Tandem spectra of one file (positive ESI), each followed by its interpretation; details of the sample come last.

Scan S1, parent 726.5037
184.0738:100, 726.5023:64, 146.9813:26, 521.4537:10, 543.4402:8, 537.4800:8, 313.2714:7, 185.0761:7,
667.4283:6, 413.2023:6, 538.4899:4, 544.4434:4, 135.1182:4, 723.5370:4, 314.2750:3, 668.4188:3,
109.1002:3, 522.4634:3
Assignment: Composition C38H74NNaO8P+; not identified further. Likely class: Glycerophospholipids. Confidence 0.93. Elutes at 747 s.
Peak formulas, by exact mass: 313.2714: C19H37O3+ | 667.4283: C35H65NaO8P+ (C3H9N lost) | 726.5023: precursor

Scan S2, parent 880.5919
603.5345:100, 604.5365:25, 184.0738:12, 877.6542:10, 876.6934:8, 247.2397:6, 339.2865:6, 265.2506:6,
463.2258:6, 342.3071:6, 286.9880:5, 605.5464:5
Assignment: Level 3: PI 36:2 | C45H83O13P | [M+NH4]+. Sum composition; the individual chains are not resolved. Elutes at 750 s.
Peak formulas, by exact mass: 265.2506: C18H33O+ | 603.5345: C39H71O4+

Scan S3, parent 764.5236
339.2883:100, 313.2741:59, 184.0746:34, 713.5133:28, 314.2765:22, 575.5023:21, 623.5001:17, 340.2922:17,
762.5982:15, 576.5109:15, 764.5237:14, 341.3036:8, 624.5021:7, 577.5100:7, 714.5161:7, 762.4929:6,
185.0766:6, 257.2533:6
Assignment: Composition C43H75NO8P+; not identified further. Likely class: Glycerophospholipids. Confidence 0.94. Elutes at 751 s.
Peak formulas, by exact mass: 313.2741: C19H37O3+ | 339.2883: C21H39O3+ | 341.3036: C21H41O3+ | 575.5023: C37H67O4+ (C6H8NO4P lost) | 764.5237: precursor

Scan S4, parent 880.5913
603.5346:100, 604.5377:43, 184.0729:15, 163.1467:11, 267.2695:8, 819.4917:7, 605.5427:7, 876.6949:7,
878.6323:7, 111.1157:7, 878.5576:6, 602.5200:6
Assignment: PI 36:2, C45H83O13P, [M+NH4]+; phosphatidylinositol by its class-specific fragments. Elutes at 751 s.
Peak formulas, by exact mass: 111.1157: C8H15+ | 267.2695: C18H35O+ | 603.5346: C39H71O4+

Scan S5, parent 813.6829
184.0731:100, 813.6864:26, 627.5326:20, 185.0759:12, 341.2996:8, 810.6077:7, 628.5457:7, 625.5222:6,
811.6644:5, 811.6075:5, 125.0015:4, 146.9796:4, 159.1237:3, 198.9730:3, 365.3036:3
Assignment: Likely formula C47H93N2O6P ([M+H]+, ion C47H94N2O6P+). Likely class: Sphingolipids. Confidence 0.91. Elutes at 757 s.
Peak formulas, by exact mass: 628.5457: C37H75NO4P+ (C10H19NO2 lost) | 813.6864: precursor

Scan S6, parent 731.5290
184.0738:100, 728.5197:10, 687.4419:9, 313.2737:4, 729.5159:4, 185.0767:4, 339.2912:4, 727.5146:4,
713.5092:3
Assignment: Best ion formula, uncertain: C39H76N2O8P+. Elutes at 759 s.
Peak formulas, by exact mass: 313.2737: C19H37O3+

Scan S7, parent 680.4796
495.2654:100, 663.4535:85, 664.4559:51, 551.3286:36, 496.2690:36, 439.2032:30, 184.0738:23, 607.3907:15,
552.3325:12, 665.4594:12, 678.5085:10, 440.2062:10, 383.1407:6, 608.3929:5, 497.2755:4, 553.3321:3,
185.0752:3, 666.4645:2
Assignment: Composition C42H67NO4P+; not identified further. Likely class: Organic phosphoric acids and derivatives. Confidence 0.94. Elutes at 759 s.
Peak formulas, by exact mass: 383.1407: C22H24O4P+ | 439.2032: C26H32O4P+ | 495.2654: C30H40O4P+ (C12H27N lost) | 551.3286: C34H48O4P+ (C8H19N lost) | 607.3907: C38H56O4P+ (C4H11N lost) | 663.4535: C42H64O4P+ (NH3 lost)

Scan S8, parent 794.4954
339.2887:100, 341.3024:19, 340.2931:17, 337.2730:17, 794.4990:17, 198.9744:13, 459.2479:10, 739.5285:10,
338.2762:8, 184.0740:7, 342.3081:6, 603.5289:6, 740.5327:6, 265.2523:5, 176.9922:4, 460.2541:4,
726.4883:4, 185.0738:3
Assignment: No annotation. Elutes at 760 s.

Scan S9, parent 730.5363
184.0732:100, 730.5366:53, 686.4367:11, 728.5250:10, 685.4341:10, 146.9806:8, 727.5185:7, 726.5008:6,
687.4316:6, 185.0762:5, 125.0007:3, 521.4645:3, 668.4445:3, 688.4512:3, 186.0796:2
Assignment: Likely formula C40H76NO8P ([M+H]+, ion C40H77NO8P+). Confidence 0.95. Elutes at 761 s.

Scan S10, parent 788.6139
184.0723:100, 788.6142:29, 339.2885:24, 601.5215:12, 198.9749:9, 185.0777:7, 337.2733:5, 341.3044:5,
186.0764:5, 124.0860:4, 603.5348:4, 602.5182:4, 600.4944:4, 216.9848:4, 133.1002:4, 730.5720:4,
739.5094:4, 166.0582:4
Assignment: Fragments are those of a phosphatidylcholine. Mass fits PC 36:1, C44H86NO8P, as [M+H]+. Elutes at 762 s.
Peak formulas, by exact mass: 337.2733: C21H37O3+ | 339.2885: C21H39O3+ | 341.3044: C21H41O3+ | 603.5348: C39H71O4+ (C5H16NO4P lost) | 788.6142: precursor

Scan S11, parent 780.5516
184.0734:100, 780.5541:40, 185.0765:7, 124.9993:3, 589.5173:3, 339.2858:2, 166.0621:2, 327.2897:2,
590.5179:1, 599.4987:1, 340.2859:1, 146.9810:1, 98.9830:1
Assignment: Level 3: PC 36:5 | C44H78NO8P | [M+H]+. Sum composition; the individual chains are not resolved. Elutes at 762 s.

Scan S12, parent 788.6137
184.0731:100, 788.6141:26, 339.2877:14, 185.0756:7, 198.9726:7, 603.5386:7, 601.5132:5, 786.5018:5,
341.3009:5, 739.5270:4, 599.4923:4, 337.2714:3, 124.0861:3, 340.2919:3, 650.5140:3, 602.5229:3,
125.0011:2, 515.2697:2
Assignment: Lipid: PC 36:1 (C44H86NO8P, [M+H]+). Elutes at 763 s.
Peak formulas, by exact mass: 339.2877: C21H39O3+ | 788.6141: precursor

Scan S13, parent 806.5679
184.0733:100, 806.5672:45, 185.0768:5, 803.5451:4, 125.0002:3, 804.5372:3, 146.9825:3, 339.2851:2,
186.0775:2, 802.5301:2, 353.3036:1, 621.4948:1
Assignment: Likely formula C46H80NO8P ([M+H]+, ion C46H81NO8P+). Confidence 0.93. Elutes at 764 s.

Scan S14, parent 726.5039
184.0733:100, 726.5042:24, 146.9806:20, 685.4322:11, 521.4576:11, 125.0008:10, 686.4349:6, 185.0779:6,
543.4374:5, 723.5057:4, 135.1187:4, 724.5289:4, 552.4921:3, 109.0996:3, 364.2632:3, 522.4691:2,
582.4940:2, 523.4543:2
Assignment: Composition C38H74NNaO8P+; not identified further. This ion alone may not settle the call. Confidence 0.96. Elutes at 766 s.

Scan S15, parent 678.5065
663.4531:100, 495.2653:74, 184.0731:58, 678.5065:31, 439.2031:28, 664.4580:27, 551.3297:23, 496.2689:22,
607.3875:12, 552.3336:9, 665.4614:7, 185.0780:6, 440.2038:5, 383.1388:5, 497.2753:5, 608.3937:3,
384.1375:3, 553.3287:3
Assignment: phosphatidylcholine; PC 28:0; C36H72NO8P; [M+H]+. Elutes at 767 s.

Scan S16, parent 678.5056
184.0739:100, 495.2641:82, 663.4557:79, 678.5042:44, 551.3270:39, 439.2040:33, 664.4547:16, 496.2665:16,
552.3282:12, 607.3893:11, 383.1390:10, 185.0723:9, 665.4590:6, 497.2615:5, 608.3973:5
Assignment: PC 28:0, C36H72NO8P, [M+H]+; phosphatidylcholine by its class-specific fragments. Elutes at 768 s.

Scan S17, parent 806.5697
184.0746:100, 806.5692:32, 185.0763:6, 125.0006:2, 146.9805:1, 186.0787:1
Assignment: PC 38:6, C46H80NO8P, [M+H]+; phosphatidylcholine by its class-specific fragments. Elutes at 769 s.

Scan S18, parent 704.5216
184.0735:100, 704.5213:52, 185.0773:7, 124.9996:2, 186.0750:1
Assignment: Likely formula C38H74NO8P ([M+H]+, ion C38H75NO8P+). Likely class: Glycerophospholipids. Confidence 1.00. Elutes at 771 s.

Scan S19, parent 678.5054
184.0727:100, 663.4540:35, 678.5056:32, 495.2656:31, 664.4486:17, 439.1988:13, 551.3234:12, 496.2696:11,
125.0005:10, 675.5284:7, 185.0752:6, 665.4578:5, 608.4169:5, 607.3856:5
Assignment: phosphatidylcholine; PC 28:0; C36H72NO8P; [M+H]+. Elutes at 771 s.

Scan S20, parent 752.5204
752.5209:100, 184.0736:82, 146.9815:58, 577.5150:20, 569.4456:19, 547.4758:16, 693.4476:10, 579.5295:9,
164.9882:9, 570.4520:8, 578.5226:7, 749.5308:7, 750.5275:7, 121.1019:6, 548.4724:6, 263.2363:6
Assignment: Composition C40H76NNaO8P+; not identified further. Confidence 0.98. Elutes at 787 s.
Peak formulas, by exact mass: 121.1019: C9H13+ | 693.4476: C37H67NaO8P+ (C3H9N lost) | 752.5209: precursor

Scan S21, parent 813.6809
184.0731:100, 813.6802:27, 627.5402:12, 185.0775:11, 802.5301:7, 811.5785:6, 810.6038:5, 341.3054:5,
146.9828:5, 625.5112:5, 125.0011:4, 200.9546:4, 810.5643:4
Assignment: Lipid SM 42:2;O2 (C47H93N2O6P, [M+H]+); chains and positions are not fixed. Confidence 0.91. Elutes at 788 s.
Peak formulas, by exact mass: 341.3054: C21H41O3+ | 813.6802: precursor

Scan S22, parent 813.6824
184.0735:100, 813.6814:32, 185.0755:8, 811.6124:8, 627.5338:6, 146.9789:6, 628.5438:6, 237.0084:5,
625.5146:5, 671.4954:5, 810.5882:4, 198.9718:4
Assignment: Likely formula C47H93N2O6P ([M+H]+, ion C47H94N2O6P+). Confidence 0.94. Elutes at 789 s.
Peak formulas, by exact mass: 628.5438: C37H75NO4P+ (C10H19NO2 lost) | 813.6814: precursor

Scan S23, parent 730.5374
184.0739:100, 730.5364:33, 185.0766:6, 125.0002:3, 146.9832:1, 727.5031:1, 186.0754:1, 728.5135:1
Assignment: Lipid: PC 32:2 (C40H76NO8P, [M+H]+). Elutes at 793 s.

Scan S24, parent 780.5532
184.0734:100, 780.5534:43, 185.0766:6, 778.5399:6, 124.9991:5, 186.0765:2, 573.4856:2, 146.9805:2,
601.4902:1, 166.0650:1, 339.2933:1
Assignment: [M+H]+ of PC 36:5, C44H78NO8P (rule-based lipid annotation). Elutes at 795 s.

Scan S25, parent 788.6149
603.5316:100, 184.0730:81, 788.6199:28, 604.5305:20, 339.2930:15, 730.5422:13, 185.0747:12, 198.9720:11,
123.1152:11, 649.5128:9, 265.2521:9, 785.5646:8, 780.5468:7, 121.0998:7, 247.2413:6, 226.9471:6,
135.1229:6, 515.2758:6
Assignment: Lipid: PC 36:1 (C44H86NO8P, [M+H]+). Elutes at 795 s.
Peak formulas, by exact mass: 247.2413: C18H31+ | 265.2521: C18H33O+ | 339.2930: C24H37N+• | 603.5316: C39H71O4+ (C5H16NO4P lost) | 604.5305: C38H70NO4+ (C6H17O4P lost) | 649.5128: C36H74O7P+ (C8H13NO lost) | 730.5422: C40H77NO8P+ (C4H10 lost) | 788.6199: precursor

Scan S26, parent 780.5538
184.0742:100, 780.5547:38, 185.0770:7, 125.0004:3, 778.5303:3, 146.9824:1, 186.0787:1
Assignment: phosphatidylcholine; PC 36:5; C44H78NO8P; [M+H]+. Elutes at 796 s.

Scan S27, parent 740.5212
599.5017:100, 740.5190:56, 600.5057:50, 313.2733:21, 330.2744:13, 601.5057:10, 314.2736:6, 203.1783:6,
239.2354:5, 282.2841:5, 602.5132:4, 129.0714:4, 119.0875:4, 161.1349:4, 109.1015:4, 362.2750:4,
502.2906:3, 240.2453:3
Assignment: phosphatidylethanolamine; PE 36:4; C41H74NO8P; [M+H]+. Elutes at 797 s.
Peak formulas, by exact mass: 203.1783: C15H23+ | 239.2354: C16H31O+ | 313.2733: C19H37O3+ | 599.5017: C39H67O4+ (C2H8NO4P lost) | 740.5190: precursor

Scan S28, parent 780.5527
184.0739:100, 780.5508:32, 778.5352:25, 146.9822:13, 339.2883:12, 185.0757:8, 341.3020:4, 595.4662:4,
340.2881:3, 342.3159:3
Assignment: Likely formula C44H78NO8P ([M+H]+, ion C44H79NO8P+). Confidence 0.96. Elutes at 799 s.
Peak formulas, by exact mass: 339.2883: C21H39O3+ | 780.5508: precursor

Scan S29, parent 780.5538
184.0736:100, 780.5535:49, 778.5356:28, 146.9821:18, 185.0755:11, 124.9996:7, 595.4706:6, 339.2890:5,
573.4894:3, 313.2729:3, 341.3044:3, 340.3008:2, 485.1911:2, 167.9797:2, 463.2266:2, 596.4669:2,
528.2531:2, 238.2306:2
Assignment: Likely formula C44H78NO8P ([M+H]+, ion C44H79NO8P+). Likely class: Glycerophospholipids. Confidence 0.96. Elutes at 800 s.
Peak formulas, by exact mass: 339.2890: C21H39O3+ | 780.5535: precursor

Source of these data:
Organism or sample type: Homo sapiens
Mass spectrometer: maXis
Extract: ethyl acetate:methanol:water 2:2:1
Clinical group: cystic fibrosis
Material: lung tissue
Data set: Cystic Fibrosis Human lung tissue
Keywords: cystic fibrosis, human tissue, lung
